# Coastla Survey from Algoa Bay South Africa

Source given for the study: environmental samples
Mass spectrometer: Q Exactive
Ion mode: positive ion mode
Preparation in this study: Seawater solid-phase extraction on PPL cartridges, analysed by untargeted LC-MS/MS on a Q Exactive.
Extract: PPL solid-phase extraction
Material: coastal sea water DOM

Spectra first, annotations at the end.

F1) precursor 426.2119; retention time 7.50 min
(271.1334,28),(285.1489,27) [C18H21O3+],(289.1437,26) [C17H21O4+],(303.1592,34) [C18H23O4+],(313.1437,37) [C19H21O4+],(317.1385,25) [C18H21O5+],(317.1749,24) [C19H25O4+],(331.1542,51) [C19H23O5+ (C2H9NO3 lost)],(345.1699,43) [C20H25O5+ (CH7NO3 lost)],(349.1649,40) [C19H25O6+ (C2H7NO2 lost)],(359.1490,37) [C20H23O6+ (CH9NO2 lost)],(363.1806,61) [C20H27O6+ (CH5NO2 lost)],(373.1640,45) [C21H25O6+ (2 H2O + NH3 lost)],(373.2027,28),(377.1601,54) [C20H25O7+ (CH7NO lost)],(391.1749,100) [C21H27O7+ (H2O + NH3 lost)],(391.2141,31),(409.1874,72) [C21H29O8+ (NH3 lost)]
F2) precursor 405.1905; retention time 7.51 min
(95.0861,20) [C7H11+],(107.0860,23) [C8H11+],(109.0653,21) [C7H9O+],(121.1014,20),(123.0806,27),(135.0804,24),(149.0961,20) [C10H13O+],(161.0965,22),(299.1649,22) [C19H23O3+],(327.1595,27) [C20H23O4+ (C2H6O3 lost)],(341.1752,26) [C21H25O4+ (CH2O2 + H2O lost)],(345.1714,21),(359.1859,28) [C21H27O5+ (CH2O2 lost)],(369.1688,21) [C22H25O5+ (2 H2O lost)],(373.1663,26),(387.1801,45) [C22H27O6+ (H2O lost)],(387.2183,20),(405.1909,100) [C22H29O7+ (precursor)]
F3) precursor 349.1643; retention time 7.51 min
(107.0859,30) [C8H11+],(119.0857,31) [C9H11+],(159.1169,34),(187.1118,31) [C13H15O+],(201.1273,29) [C14H17O+],(229.1222,41) [C15H17O2+],(243.1381,45) [C16H19O2+],(257.1541,29) [C17H21O2+ (C2H4O4 lost)],(271.1332,40) [C17H19O3+ (C2H6O3 lost)],(285.1489,30) [C18H21O3+ (CH2O2 + H2O lost)],(285.1852,34),(289.1441,37) [C17H21O4+ (C2H4O2 lost)],(303.1592,38) [C18H23O4+ (CH2O2 lost)],(303.1954,30),(313.1801,35),(331.1540,62) [C19H23O5+ (H2O lost)],(331.1910,55),(349.1640,100) [C19H25O6+ (precursor)]
F4) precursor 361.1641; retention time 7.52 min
(107.0859,21) [C8H11+],(145.1010,20),(157.1010,19) [C12H13+],(185.0963,20) [C13H13O+],(213.1277,19) [C15H17O+],(227.1067,23) [C15H15O2+],(241.1224,23) [C16H17O2+],(255.1381,34) [C17H19O2+],(269.1539,23) [C18H21O2+ (C2H4O4 lost)],(283.1331,31) [C18H19O3+ (C2H6O3 lost)],(297.1486,23) [C19H21O3+ (CH2O2 + H2O lost)],(301.1439,36) [C18H21O4+ (C2H4O2 lost)],(315.1590,32) [C19H23O4+ (CH2O2 lost)],(315.1960,22),(325.1438,20) [C20H21O4+ (2 H2O lost)],(343.1540,47) [C20H23O5+ (H2O lost)],(343.1907,30),(361.1635,100) [C20H25O6+ (precursor)]
F5) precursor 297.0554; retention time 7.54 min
(81.0453,4) [C4H5N2+],(109.0763,10) [C6H9N2+],(158.9762,42) [C7H5Cl2+],(159.1166,2),(172.9919,9) [C8H7Cl2+],(173.1324,2),(176.0387,14) [C11H9Cl+•],(177.0910,2),(184.9919,4) [C9H7Cl2+],(199.0076,2) [C10H9Cl2+ (C4H6N2O lost)],(200.9868,21) [C9H7Cl2O+ (C5H8N2 lost)],(205.1221,2),(211.0074,3) [C11H9Cl2+ (C3H6N2O lost)],(219.1377,3),(247.1329,2),(255.0084,19) [C11H9Cl2N2O+ (C3H6 lost)],(279.1593,2),(297.0554,100) [C14H15Cl2N2O+ (precursor)]
F6) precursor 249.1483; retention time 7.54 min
(105.0703,13) [C8H9+],(111.0807,13) [C7H11O+],(119.0857,15) [C9H11+],(145.1012,15),(147.1168,12) [C11H15+],(159.1168,16),(161.0960,15),(161.1324,12) [C12H17+ (C3H4O3 lost)],(171.1168,20) [C13H15+ (C2H6O3 lost)],(173.0962,13),(175.1117,15) [C12H15O+ (C3H6O2 lost)],(185.1325,17) [C14H17+ (CH2O2 + H2O lost)],(189.0907,14) [C12H13O2+ (C3H8O lost)],(189.1273,37) [C13H17O+ (C2H4O2 lost)],(203.1430,27) [C14H19O+ (CH2O2 lost)],(213.1274,13) [C15H17O+ (2 H2O lost)],(231.1377,38) [C15H19O2+ (H2O lost)],(249.1483,100) [C15H21O3+ (precursor)]
F7) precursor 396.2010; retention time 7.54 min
(241.1222,22),(255.1380,27) [C17H19O2+],(269.1539,22) [C18H21O2+],(273.1491,30) [C17H21O3+],(283.1335,20) [C18H19O3+],(287.1647,27) [C18H23O3+],(301.1438,44) [C18H21O4+ (C2H9NO3 lost)],(315.1593,45) [C19H23O4+ (CH7NO3 lost)],(315.1960,23),(319.1545,36) [C18H23O5+ (C2H7NO2 lost)],(329.1389,25) [C19H21O5+ (CH9NO2 lost)],(333.1701,66) [C19H25O5+ (CH5NO2 lost)],(343.1541,31) [C20H23O5+ (2 H2O + NH3 lost)],(343.1916,25),(347.1494,36) [C19H23O6+ (CH7NO lost)],(361.1646,97) [C20H25O6+ (H2O + NH3 lost)],(361.2024,32),(379.1750,100) [C20H27O7+ (NH3 lost)]
F8) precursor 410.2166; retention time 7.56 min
(107.0858,23) [C8H11+],(119.0858,24) [C9H11+],(269.1537,32) [C18H21O2+],(287.1642,29) [C18H23O3+],(297.1487,29) [C19H21O3+],(311.1642,25) [C20H23O3+ (CH9NO4 lost)],(315.1589,47) [C19H23O4+ (C2H9NO3 lost)],(329.1747,48) [C20H25O4+ (CH7NO3 lost)],(333.1697,30) [C19H25O5+ (C2H7NO2 lost)],(343.1544,36) [C20H23O5+ (CH9NO2 lost)],(347.1480,30),(347.1858,56) [C20H27O5+ (CH5NO2 lost)],(357.1697,49) [C21H25O5+ (2 H2O + NH3 lost)],(361.1650,44) [C20H25O6+ (CH7NO lost)],(375.1417,33),(375.1805,100) [C21H27O6+ (H2O + NH3 lost)],(393.1521,40),(393.1913,68) [C21H29O7+ (NH3 lost)]
F9) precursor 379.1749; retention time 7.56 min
(107.0859,30) [C8H11+],(109.0652,33) [C7H9O+],(119.0858,30) [C9H11+],(121.1014,34),(135.0805,35),(149.0960,32) [C10H13O+],(217.1225,31) [C14H17O2+],(255.1379,37) [C17H19O2+],(273.1489,37) [C17H21O3+],(283.1330,33) [C18H19O3+ (C2H8O4 lost)],(301.1436,49) [C18H21O4+ (C2H6O3 lost)],(315.1592,40) [C19H23O4+ (CH2O2 + H2O lost)],(319.1544,30) [C18H23O5+ (C2H4O2 lost)],(333.1694,38) [C19H25O5+ (CH2O2 lost)],(343.1913,30),(361.1642,59) [C20H25O6+ (H2O lost)],(361.2020,34),(379.1744,100) [C20H27O7+ (precursor)]
F10) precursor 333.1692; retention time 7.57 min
(133.1013,22),(135.0806,23),(145.1012,24),(157.1012,26) [C12H13+],(171.1168,24) [C13H15+],(187.1115,26) [C13H15O+],(213.1274,29) [C15H17O+],(227.1062,24) [C15H15O2+],(227.1426,32) [C16H19O+],(241.1220,24) [C16H17O2+ (C3H8O3 lost)],(255.1380,36) [C17H19O2+ (C2H6O3 lost)],(269.1541,36) [C18H21O2+ (CH2O2 + H2O lost)],(273.1495,37) [C17H21O3+ (C2H4O2 lost)],(287.1647,42) [C18H23O3+ (CH2O2 lost)],(297.1853,23),(315.1595,72) [C19H23O4+ (H2O lost)],(315.1959,32),(333.1697,100) [C19H25O5+ (precursor)]
F11) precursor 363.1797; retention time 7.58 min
(107.0858,25) [C8H11+],(145.1011,24),(157.1012,24) [C12H13+],(173.0962,25),(187.1117,26) [C13H15O+],(229.1222,28) [C15H17O2+],(239.1432,26) [C17H19O+],(243.1381,31) [C16H19O2+],(257.1538,34) [C17H21O2+],(267.1383,26) [C18H19O2+ (C2H8O4 lost)],(285.1490,49) [C18H21O3+ (C2H6O3 lost)],(299.1645,41) [C19H23O3+ (CH2O2 + H2O lost)],(303.1596,33) [C18H23O4+ (C2H4O2 lost)],(317.1750,43) [C19H25O4+ (CH2O2 lost)],(327.1596,33) [C20H23O4+ (2 H2O lost)],(331.1549,29) [C19H23O5+ (CH4O lost)],(345.1699,71) [C20H25O5+ (H2O lost)],(363.1805,100) [C20H27O6+ (precursor)]
F12) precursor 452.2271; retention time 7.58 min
(107.0859,22) [C8H11+],(121.1013,25),(133.1011,22),(311.1645,23) [C20H23O3+],(329.1752,25) [C20H25O4+],(339.1591,27) [C21H23O4+],(357.1699,34) [C21H25O5+ (C2H9NO3 lost)],(371.1850,48) [C22H27O5+ (CH7NO3 lost)],(375.1822,24),(385.1650,25) [C22H25O6+ (CH9NO2 lost)],(389.1486,24),(389.1988,54),(399.1769,39),(399.2191,22),(403.1786,40),(417.1512,21),(417.1915,100) [C23H29O7+ (H2O + NH3 lost)],(435.2061,64)
F13) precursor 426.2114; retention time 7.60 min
(107.0859,21) [C8H11+],(271.1329,26),(285.1484,31) [C18H21O3+],(303.1590,32) [C18H23O4+],(313.1432,26) [C19H21O4+],(317.1379,22) [C18H21O5+],(331.1541,46) [C19H23O5+ (C2H9NO3 lost)],(345.1696,36) [C20H25O5+ (CH7NO3 lost)],(349.1648,35) [C19H25O6+ (C2H7NO2 lost)],(359.1484,35) [C20H23O6+ (CH9NO2 lost)],(363.1803,54) [C20H27O6+ (CH5NO2 lost)],(373.1638,30) [C21H25O6+ (2 H2O + NH3 lost)],(373.2017,25),(377.1596,52) [C20H25O7+ (CH7NO lost)],(391.1747,100) [C21H27O7+ (H2O + NH3 lost)],(391.2139,24),(409.1877,56),(426.2144,21) [C21H32NO8+ (precursor)]
F14) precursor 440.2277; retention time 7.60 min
(107.0859,32) [C8H11+],(109.0652,30) [C7H9O+],(299.1648,35) [C19H23O3+],(317.1750,33) [C19H25O4+],(327.1593,45) [C20H23O4+],(331.1540,34) [C19H23O5+],(345.1703,62) [C20H25O5+ (C2H9NO3 lost)],(359.1860,58) [C21H27O5+ (CH7NO3 lost)],(363.1807,32) [C20H27O6+ (C2H7NO2 lost)],(373.1652,55) [C21H25O6+ (CH9NO2 lost)],(377.1583,52),(377.1968,54) [C21H29O6+ (CH5NO2 lost)],(387.1789,54),(391.1794,51),(405.1514,44),(405.1914,100) [C22H29O7+ (H2O + NH3 lost)],(423.1618,39),(423.2115,46)
F15) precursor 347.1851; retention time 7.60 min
(171.1168,24) [C13H15+],(199.1116,28) [C14H15O+],(213.1274,24) [C15H17O+],(227.1068,25) [C15H15O2+],(241.1218,30) [C16H17O2+],(241.1585,25) [C17H21O+],(257.0052,24),(269.1173,24) [C17H17O3+ (C3H10O2 lost)],(269.1538,31) [C18H21O2+ (C2H6O3 lost)],(283.1691,38) [C19H23O2+ (CH2O2 + H2O lost)],(287.1314,32),(287.1649,28) [C18H23O3+ (C2H4O2 lost)],(301.1436,24) [C18H21O4+ (C2H6O lost)],(301.1799,41) [C19H25O3+ (CH2O2 lost)],(311.1644,31) [C20H23O3+ (2 H2O lost)],(329.1384,29),(329.1747,66) [C20H25O4+ (H2O lost)],(347.1859,100) [C20H27O5+ (precursor)]
F16) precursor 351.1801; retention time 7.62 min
(107.0859,41) [C8H11+],(171.1166,41) [C13H15+],(203.1068,43) [C13H15O2+],(213.1273,51) [C15H17O+],(217.1221,42) [C14H17O2+],(231.1377,43) [C15H19O2+],(241.1584,42) [C17H21O+],(245.1536,49) [C16H21O2+],(259.1329,42) [C16H19O3+ (C3H8O3 lost)],(273.1487,66) [C17H21O3+ (C2H6O3 lost)],(287.1643,66) [C18H23O3+ (CH2O2 + H2O lost)],(301.1437,45) [C18H21O4+ (CH6O2 lost)],(305.1751,50) [C18H25O4+ (CH2O2 lost)],(315.1588,50) [C19H23O4+ (2 H2O lost)],(319.1545,44) [C18H23O5+ (CH4O lost)],(333.1696,95) [C19H25O5+ (H2O lost)],(333.2069,41),(351.1798,100) [C19H27O6+ (precursor)]
F17) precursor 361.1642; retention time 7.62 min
(119.0857,19) [C9H11+],(157.1011,16) [C12H13+],(213.1279,18) [C15H17O+],(227.1430,16) [C16H19O+],(241.1220,19) [C16H17O2+],(255.1375,24) [C17H19O2+],(269.1539,18) [C18H21O2+ (C2H4O4 lost)],(283.1331,29) [C18H19O3+ (C2H6O3 lost)],(297.1489,23) [C19H21O3+ (CH2O2 + H2O lost)],(297.1848,17),(301.1450,25),(315.1591,28) [C19H23O4+ (CH2O2 lost)],(315.1956,16),(325.1433,17) [C20H21O4+ (2 H2O lost)],(325.1802,18),(343.1543,42) [C20H23O5+ (H2O lost)],(343.1909,27),(361.1643,100) [C20H25O6+ (precursor)]
F18) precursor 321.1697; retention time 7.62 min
(145.1012,24),(159.1170,21),(173.0959,27),(187.1118,27) [C13H15O+],(201.1272,30) [C14H17O+],(215.1063,22) [C14H15O2+],(215.1428,30) [C15H19O+],(229.1221,25) [C15H17O2+ (C3H8O3 lost)],(243.1014,22) [C15H15O3+ (C3H10O2 lost)],(243.1379,44) [C16H19O2+ (C2H6O3 lost)],(257.1536,35) [C17H21O2+ (CH2O2 + H2O lost)],(261.1126,24) [C15H17O4+ (C3H8O lost)],(261.1489,36) [C16H21O3+ (C2H4O2 lost)],(275.1643,41) [C17H23O3+ (CH2O2 lost)],(285.1487,24) [C18H21O3+ (2 H2O lost)],(289.1438,29) [C17H21O4+ (CH4O lost)],(303.1591,56) [C18H23O4+ (H2O lost)],(321.1693,100) [C18H25O5+ (precursor)]
F19) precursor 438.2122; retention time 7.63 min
(269.1530,29) [C18H21O2+],(297.1482,31) [C19H21O3+],(315.1593,33) [C19H23O4+],(325.1437,33) [C20H21O4+],(343.1536,49) [C20H23O5+ (C2H9NO3 lost)],(357.1691,41) [C21H25O5+ (CH7NO3 lost)],(357.2072,35),(361.1644,45) [C20H25O6+ (C2H7NO2 lost)],(371.1465,33),(375.1420,29),(375.1805,77) [C21H27O6+ (CH5NO2 lost)],(385.1581,34),(385.2048,37),(389.1576,54),(403.1743,100) [C22H27O7+ (H2O + NH3 lost)],(403.2136,52),(421.1851,92) [C22H29O8+ (NH3 lost)],(438.2183,33)
F20) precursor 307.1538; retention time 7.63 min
(145.1013,25),(159.1168,29),(173.0961,31),(173.1326,24) [C13H17+],(187.1116,39) [C13H15O+],(201.1273,37) [C14H17O+],(205.1222,29) [C13H17O2+],(215.1068,28) [C14H15O2+ (C3H8O3 lost)],(219.1376,27) [C14H19O2+ (C3H4O3 lost)],(229.1224,53) [C15H17O2+ (C2H6O3 lost)],(233.1168,24) [C14H17O3+ (C3H6O2 lost)],(243.1380,26) [C16H19O2+ (CH2O2 + H2O lost)],(247.1328,100) [C15H19O3+ (C2H4O2 lost)],(261.1486,33) [C16H21O3+ (CH2O2 lost)],(275.1279,58) [C16H19O4+ (CH4O lost)],(289.1436,41) [C17H21O4+ (H2O lost)],(289.1796,32),(307.1539,97) [C17H23O5+ (precursor)]

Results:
F1 (426.2119): Ion C21H32NO8+, likely [M+NH4]+ of C21H28O8; structure open.
F2 (405.1905): The ion is C22H29O7+. (p = 1.00)
F3 (349.1643): The ion is C19H25O6+. (p = 1.00)
F4 (361.1641): The ion is C20H25O6+. (p = 1.00)
F5 (297.0554): Tentative: imazalil (C14H14Cl2N2O, [M+H]+), C=CCOC(Cn1ccnc1)c1ccc(Cl)cc1Cl, or a close isomer.
F6 (249.1483): The ion is C15H21O3+.
F7 (396.2010): Ion C20H30NO7+, likely [M+NH4]+ of C20H26O7; structure open.
F8 (410.2166): Ion C21H32NO7+, likely [M+NH4]+ of C21H28O7; structure open.
F9 (379.1749): The ion is C20H27O7+. (p = 1.00)
F10 (333.1692): The ion is C19H25O5+. (p = 1.00)
F11 (363.1797): The ion is C20H27O6+.
F12 (452.2271): Ion C23H34NO8+, likely [M+NH4]+ of C23H30O8; structure open.
F13 (426.2114): Ion C21H32NO8+, likely [M+NH4]+ of C21H28O8; structure open.
F14 (440.2277): The ion is C22H34NO8+. (p = 1.00)
F15 (347.1851): The ion is C20H27O5+. (p = 1.00)
F16 (351.1801): The ion is C19H27O6+.
F17 (361.1642): The ion is C20H25O6+.
F18 (321.1697): Ion C18H25O5+, likely [M+H]+ of C18H24O5; structure open.
F19 (438.2122): Ion C22H32NO8+, likely [M+NH4]+ of C22H28O8; structure open.
F20 (307.1538): The ion is C17H23O5+.
